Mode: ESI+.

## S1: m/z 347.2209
347.2204 999 C21H31O4+ (precursor)
329.2116 486 C21H29O3+
311.1997 355 C21H27O2+
81.0698 261 C6H9+
95.0856 260 C7H11+
93.0697 245 C7H9+
269.1885 201
157.1009 181 C12H13+
107.0854 180 C8H11+
105.0696 175 C8H9+
121.1009 170 C9H13+
145.1010 163 C11H13+
67.0543 157 C5H7+
133.1009 148 C10H13+
119.0852 145 C9H11+
187.1115 136
79.0541 132 C6H7+
293.1896 129 C21H25O+
143.0852 128 C11H11+
159.1166 126 C12H15+
209.1327 121
91.0541 114 C7H7+
ID: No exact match. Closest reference: Gitoxigenin, CC12CCC(O)CC1CCC1C2CCC2(C)C(C3=CC(=O)OC3)C(O)CC12O ([M+H-H2O]+ 373.2373), shifted by -26.0157 (-C2H2). Ion formula C21H31O4+. Treat the relationship as a lead only. Observed at 8 s.

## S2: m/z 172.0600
84.0442 999 C4H6NO+
126.0911 871
70.0650 804 C4H8N+
126.1274 665
127.0499 588
126.0547 562 C6H8NO2+
155.0447 545
56.0497 477 C3H6N+
99.0551 454
98.0598 422 C5H8NO+
84.0806 347 C5H10N+
72.0806 343 C4H10N+
154.0856 337
130.0495 318 C5H8NO3+
85.0394 307
130.9662 301
55.0545 223 C4H7+
112.0754 204
72.0443 195 C3H6NO+
127.0861 195
58.0653 193 C3H8N+
60.0445 192 C2H6NO+
ID: The ion is C7H10NO4+. Likely class: Carboxylic acids and derivatives. Confidence 1.00. Observed at 14 s.
Ranked candidates: N-acetyl-dl-glutamic acid, CC(=O)NC(CCC(=O)O)C(=O)O as [M+H-H2O]+ (0.24); 2-(ethynylamino)pentanedioic acid, C#CNC(CCC(=O)O)C(=O)O as [M+H]+ (0.06); CC(=O)C(=O)NC(C(=O)O)C(C)O as [M+H-H2O]+ (in silico) (0.04); not listed (0.66)

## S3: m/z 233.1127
72.0807 999 C4H10N+
86.0962 650 C5H12N+
70.0651 110 C4H8N+
55.0545 98 C4H7+
162.0758 89 C6H12NO4+
84.0805 79 C5H10N+
84.0442 65 C4H6NO+
233.1101 54 C9H17N2O5+ (precursor)
69.0697 40 C5H9+
74.0598 40
116.0701 34
85.0281 32
120.0655 30
56.0497 29
144.0650 22
60.0445 22
102.0545 20
ID: Likely formula C9H16N2O5 ([M+H]+, ion C9H17N2O5+). Likely class: Carboxylic acids and derivatives. Confidence 0.98. Observed at 22 s.

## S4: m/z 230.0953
127.0322 999 C5H7N2S+
186.1057 451 C8H16N3S+
70.0651 417 C4H8N+
100.0755 340 C5H10NO+
60.0809 325 C3H10N+
230.0956 220 C9H16N3O2S+ (precursor)
86.0962 211 C5H12N+
84.0806 199 C5H10N+
72.0807 145 C4H10N+
69.0573 122
129.1021 102 C6H13N2O+
68.0495 84 C4H6N+
100.0213 83 C4H6NS+
84.0443 79 C4H6NO+
83.0603 74 C4H7N2+
213.1101 69
116.0702 62 C5H10NO2+
178.1073 61
175.1188 59
143.0900 55
87.0553 53 C3H7N2O+
142.0862 53 C7H12NO2+
ID: The ion is C9H16N3O2S+. Likely class: Carboxylic acids and derivatives. Confidence 1.00. Observed at 25 s.

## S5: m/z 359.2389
359.2386 999 C15H31N6O4+ (precursor)
70.0650 984 C4H8N+
112.0866 238 C5H10N3+
86.0962 196 C5H12N+
225.1704 177 C11H21N4O+
60.0557 104
183.1488 79 C10H19N2O+
84.0806 70 C5H10N+
71.0490 66 C4H7O+
157.1080 63 C6H13N4O+
288.2025 54 C12H26N5O3+
271.1759 53 C12H23N4O3+
342.2125 53 C15H28N5O4+
140.0815 50 C6H10N3O+
72.0807 46 C4H10N+
115.0863 40 C5H11N2O+
175.1184 35
88.0754 33
147.1124 32
210.1597 31
129.1020 28
270.1919 28
ID: Likely formula C15H30N6O4 ([M+H]+, ion C15H31N6O4+). Likely class: Polypeptides. Confidence 0.99. Observed at 31 s.
Ranked candidates for C15H30N6O4 [M+H]+: Arg-Leu-Ala, CC(C)CC(NC(=O)C(N)CCCN=C(N)N)C(=O)NC(C)C(=O)O (0.16); Arg-Ile-Ala, CCC(C)C(NC(=O)C(N)CCCN=C(N)N)C(=O)NC(C)C(=O)O (0.09); not listed (0.75)

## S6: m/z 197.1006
70.0651 999 C4H8N+
72.0807 798 C4H10N+
84.0806 514 C5H10N+
120.0806 513
84.0442 497 C4H6NO+
179.0913 490
86.0962 402 C5H12N+
169.1330 298
138.0524 282 C5H9NNaO2+
98.0598 257 C5H8NO+
137.0685 241 C5H10N2NaO+
55.0545 219 C4H7+
152.0706 201
127.0862 177 C6H11N2O+
180.0748 155 C6H11N3NaO2+
86.0599 154 C4H8NO+
124.1120 153
67.0543 149
81.0696 141
130.0861 140
69.0698 133
95.0855 131
ID: Likely formula C6H14N4O2 ([M+Na]+, ion C6H14N4NaO2+). Likely class: Carboxylic acids and derivatives. Confidence 0.92. Observed at 36 s.
Ranked candidates for C6H14N4O2 [M+Na]+: Arginine, NC(N)=NCCCC(N)C(=O)O (0.43); not listed (0.57)

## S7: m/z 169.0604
70.0650 999 C4H8N+
98.0598 222 C5H8NO+
84.0442 179 C4H6NO+
141.1019 152
169.0604 152 C7H9N2O3+ (precursor)
72.0443 130 C3H6NO+
99.0550 120 C4H7N2O+
81.0698 113 C6H9+
141.0656 86 C6H9N2O2+
95.0854 84
123.0801 84
152.0703 71
67.0542 71 C5H7+
86.0963 62
56.0497 62 C3H6N+
96.0805 62
151.0863 58
58.0653 53
124.0753 52
121.0838 51
152.0342 50 C7H6NO3+
141.0543 49
ID: Best ion formula, uncertain: C7H9N2O3+. Confidence 0.66. Observed at 70 s.

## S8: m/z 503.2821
72.0807 999 C4H10N+
155.0811 332 C7H11N2O2+
154.0971 311 C7H12N3O+
299.1707 310 C13H23N4O4+
182.0921 249 C8H12N3O2+
70.0651 244 C4H8N+
84.0442 241 C4H6NO+
205.1179 235 C8H17N2O4+
83.0602 228 C4H7N2+
200.1026 227 C8H14N3O3+
86.0962 188 C5H12N+
172.1076 187 C7H14N3O2+
485.2709 148 C21H37N6O7+
60.0445 125 C2H6NO+
159.1124 117 C7H15N2O2+
503.2866 103 C21H39N6O8+ (precursor)
101.0708 95 C4H9N2O+
187.1074 91 C8H15N2O3+
84.0806 88 C5H10N+
110.0598 83 C6H8NO+
55.0544 80 C4H7+
282.1443 75 C13H20N3O4+
ID: Likely formula C21H38N6O8 ([M+H]+, ion C21H39N6O8+). Likely class: Carboxylic acids and derivatives. Confidence 0.94. Observed at 131 s.
Ranked candidates for C21H38N6O8 [M+H]+: CC(NC(=O)C(N)CCC(N)=O)C(=O)NC(C(=O)NC(CO)C(=O)NC(C(=O)O)C(C)C)C(C)C (in silico) (0.22); not listed (0.78)

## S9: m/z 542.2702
86.0962 999 C5H12N+
70.0651 761 C4H8N+
458.2277 314 C24H32N3O6+
84.0806 213 C5H10N+
120.0805 202 C8H10N+
84.0442 197 C4H6NO+
265.1541 183 C14H21N2O3+
72.0807 181 C4H10N+
293.1489 168 C15H21N2O4+
295.1644 155 C15H23N2O4+
152.0703 136 C8H10NO2+
129.1019 124 C6H13N2O+
74.0599 122 C3H8NO+
279.1703 122 C15H23N2O3+
187.1438 122 C9H19N2O2+
323.1594 121 C16H23N2O5+
200.0913 117 C9H14NO4+
97.0282 110 C5H5O2+
138.0547 108 C7H8NO2+
488.2382 105 C25H34N3O7+
110.0710 101 C5H8N3+
221.1279 101 C12H17N2O2+
ID: Likely formula C25H39N3O10 ([M+H]+, ion C25H40N3O10+). Likely class: Carboxylic acids and derivatives. Confidence 0.92. Observed at 138 s.
Ranked candidates for C25H39N3O10 [M+H]+: CCC(C)C(NC(=O)C(NCC(=O)C(O)C(O)C(O)CO)C(C)O)C(=O)NC(Cc1ccccc1)C(=O)O (in silico) (0.17); not listed (0.83)

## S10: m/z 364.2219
120.0805 999 C8H10N+
191.1175 346 C11H15N2O+
86.0962 320 C5H12N+
146.1172 251 C7H16NO2+
219.1123 154 C12H15N2O2+
70.0650 111 C4H8N+
180.1013 40
72.0807 39
293.1853 39
84.0806 36
95.0853 35
129.1021 26
ID: Likely formula C19H29N3O4 ([M+H]+, ion C19H30N3O4+). Likely class: Polypeptides. Confidence 0.98. Observed at 146 s.
Ranked candidates for C19H29N3O4 [M+H]+: COC(=O)C(CC(C)C)NC(=O)C(Cc1ccccc1)NC(=O)C(C)N (in silico) (0.14); not listed (0.86)

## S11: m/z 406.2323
213.1593 999 C11H21N2O2+
86.0962 820 C5H12N+
241.1541 408 C12H21N2O3+
169.1331 334 C9H17N2O+
112.1118 331 C7H14N+
100.0755 262 C5H10NO+
70.0651 259 C4H8N+
84.0806 152 C5H10N+
69.0698 132 C5H9+
56.0497 125 C3H6N+
72.0807 125 C4H10N+
84.0442 124 C4H6NO+
120.0805 120 C8H10N+
197.1280 116 C10H17N2O2+
82.0648 113 C5H8N+
126.1274 105 C8H16N+
230.0627 91
124.1121 77 C8H14N+
101.0708 73 C4H9N2O+
127.0863 65 C6H11N2O+
279.1693 64 C15H23N2O3+
129.1022 63 C6H13N2O+
ID: Likely formula C21H31N3O5 ([M+H]+, ion C21H32N3O5+). Confidence 0.96. Observed at 147 s.

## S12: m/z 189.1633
119.0853 999 C9H11+
91.0540 864 C7H7+
105.0697 769 C8H9+
189.1634 759 C14H21+ (precursor)
133.1009 488 C10H13+
72.0807 178
67.0542 148 C5H7+
79.0541 137 C6H7+
107.0489 128
147.1165 122 C11H15+
55.0545 103 C4H7+
95.0853 98 C7H11+
93.0697 97 C7H9+
117.0696 89 C9H9+
81.0697 85 C6H9+
86.0963 75
109.1008 64 C8H13+
107.0853 64 C8H11+
84.0807 60
161.0956 56
105.0334 47
69.0699 46 C5H9+
ID: The ion is C14H21+. Confidence 1.00. Observed at 153 s.

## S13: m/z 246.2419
246.2422 999 C14H32NO2+ (precursor)
88.0755 125 C4H10NO+
70.0651 119 C4H8N+
86.0962 83 C5H12N+
57.0701 70 C4H9+
154.1224 68
85.0282 67
106.0860 66 C4H12NO2+
228.2317 62 C14H30NO+
228.1044 59
142.1223 52
87.0994 51
58.9951 50
102.0912 47 C5H12NO+
200.1087 29
69.0699 28 C5H9+
86.0599 27 C4H8NO+
81.0697 24 C6H9+
55.0544 23 C4H7+
93.0695 23 C7H9+
228.0470 21
212.0697 20
ID: The ion is C14H32NO2+. Confidence 0.96. Observed at 154 s.
Ranked candidates: 2-[decyl(2-hydroxyethyl)amino]ethanol, CCCCCCCCCCN(CCO)CCO as [M+H]+ (0.21); Myristic acid, CCCCCCCCCCCCCC(=O)O as [M+NH4]+ (0.11); not listed (0.68)

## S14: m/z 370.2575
105.0697 999 C8H9+
91.0540 934 C7H7+
119.0853 807 C9H11+
122.0267 759
81.0697 625 C6H9+
189.1634 614
299.1999 550 C20H27O2+
67.0542 548 C5H7+
233.1532 531
133.1009 512 C10H13+
79.0541 500 C6H7+
317.2105 435 C20H29O3+
117.0696 434 C9H9+
131.0853 431 C10H11+
93.0697 397 C7H9+
95.0853 323 C7H11+
173.1321 299 C13H17+
147.1165 273 C11H15+
107.0852 262 C8H11+
145.1008 252 C11H13+
69.0699 221 C5H9+
55.0545 217 C4H7+
ID: Level 3: related to the [M+NH4]+ ion of Limaprost, CCCCC(C)CC(O)C=CC1C(O)CC(=O)C1CCCCC=CC(=O)O, with -C2H4 (-28.0313 Da). Formula C20H32O5, [M+NH4]+. Treat the relationship as a lead only. Observed at 160 s.

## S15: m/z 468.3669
85.0282 999 C4H5O2+
468.3675 700 C27H50NO5+ (precursor)
60.0809 147 C3H10N+
104.1067 127 C5H14NO+
62.0602 93 C2H8NO+
81.0697 90 C6H9+
86.0962 74 C5H12N+
67.0542 74 C5H7+
184.0731 70
95.0853 59 C7H11+
98.9840 46
75.0438 43 C3H7O2+
425.3012 40
144.1017 40 C7H14NO2+
57.0337 39
71.0855 37
69.0698 36
57.0701 34
109.1009 30
124.9996 29
55.0544 27
112.9995 26
ID: [M+H]+ of CAR 20:2;O, C27H49NO5 (rule-based lipid annotation). Only the carbons, unsaturation and extra oxygens of the chain are known. Observed at 172 s.

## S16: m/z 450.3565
85.0282 999 C4H5O2+
450.3562 778 C27H48NO4+ (precursor)
81.0697 168 C6H9+
60.0809 162 C3H10N+
67.0542 155 C5H7+
95.0853 153 C7H11+
69.0698 61 C5H9+
55.0544 55 C4H7+
109.1009 51 C8H13+
93.0696 50 C7H9+
79.0541 43 C6H7+
144.1015 40 C7H14NO2+
104.1068 37
107.0852 32
57.0337 31
91.0540 28
105.0696 27
135.1164 23
121.1007 22
83.0854 22
86.0962 21
147.1163 20
ID: Lipid: CAR 20:3 (C27H47NO4, [M+H]+). The chain is known only by its carbons and double bonds. Observed at 175 s.

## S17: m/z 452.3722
85.0282 999 C4H5O2+
452.3723 629 C27H50NO4+ (precursor)
60.0809 138 C3H10N+
69.0698 74 C5H9+
55.0545 57 C4H7+
83.0854 41 C6H11+
81.0697 39
67.0542 34
95.0853 31
57.0337 30
144.1016 29
97.1010 25
ID: The ion is C27H50NO4+. Likely class: Fatty Acyls. Confidence 1.00. Observed at 178 s.

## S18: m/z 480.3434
104.1068 999 C5H14NO+
480.3436 989 C24H51NO6P+ (precursor)
86.0962 907 C5H12N+
124.9996 666 C2H6O4P+
184.0730 410 C5H15NO4P+
126.0217 229
60.0809 187 C3H10N+
181.0257 161 C5H10O5P+
71.0729 120
240.0990 93 C8H19NO5P+
98.9840 85 H4O4P+
462.2663 78
337.2515 69
159.1165 32
81.0698 31
319.2414 30
105.0697 27
161.1320 26
95.0854 24
107.0852 23
119.0854 23
209.1321 23
ID: The ion is C24H51NO6P+. Likely class: Glycerophospholipids. Confidence 1.00. Observed at 178 s.

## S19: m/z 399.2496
199.0727 999 C6H16O5P+
57.0701 757 C4H9+
299.1612 565 C12H28O6P+
55.0545 307 C4H7+
399.2466 295 C18H40O7P+ (precursor)
98.9840 203 H4O4P+
83.0854 195 C6H11+
101.0960 184 C6H13O+
85.0283 181
143.0102 105 C2H8O5P+
124.9996 63 C2H6O4P+
184.0731 56
86.0963 51
59.0493 48 C3H7O+
95.0852 42
81.0698 42
86.0317 34
93.0696 32
243.0989 31 C8H20O6P+
381.3155 30
69.0698 30
67.0541 28
ID: [M+H]+ of Tri(butoxyethyl)phosphate (C18H39O7P); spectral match. CCCCOCCOP(=O)(OCCOCCCC)OCCOCCCC. (Organic phosphoric acids and derivatives). Observed at 184 s.

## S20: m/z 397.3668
81.0697 999 C6H9+
95.0853 970 C7H11+
69.0698 734 C5H9+
109.1009 615 C8H13+
97.1010 591 C7H13+
83.0853 543 C6H11+
67.0542 532 C5H7+
147.1165 446 C11H15+
57.0701 425 C4H9+
55.0544 396 C4H7+
161.1321 359 C12H17+
184.0731 344
135.1165 330 C10H15+
57.0337 326 C3H5O+
111.1165 302 C8H15+
93.0695 294 C7H9+
105.0696 290 C8H9+
121.1009 273 C9H13+
75.0439 270 C3H7O2+
107.0852 267 C8H11+
119.0854 242 C9H11+
123.1165 241 C9H15+
ID: Formula only (level 4): ion C25H49O3+; adduct uncertain. Observed at 211 s.

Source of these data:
Sample origin: Mus musculus
MS platform: Q Exactive
Preparation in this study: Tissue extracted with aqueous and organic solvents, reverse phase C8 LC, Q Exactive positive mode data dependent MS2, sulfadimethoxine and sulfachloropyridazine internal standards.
Setting: ileum
Distance from anus: 15 cm
Treatment: Trypanosoma cruzi infection
Time: 12 days post infection
Health: Chagas disease
Material: small intestine tissue
Method: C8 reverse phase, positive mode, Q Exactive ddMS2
Title: Mice GIMap Small-Intestine Positive
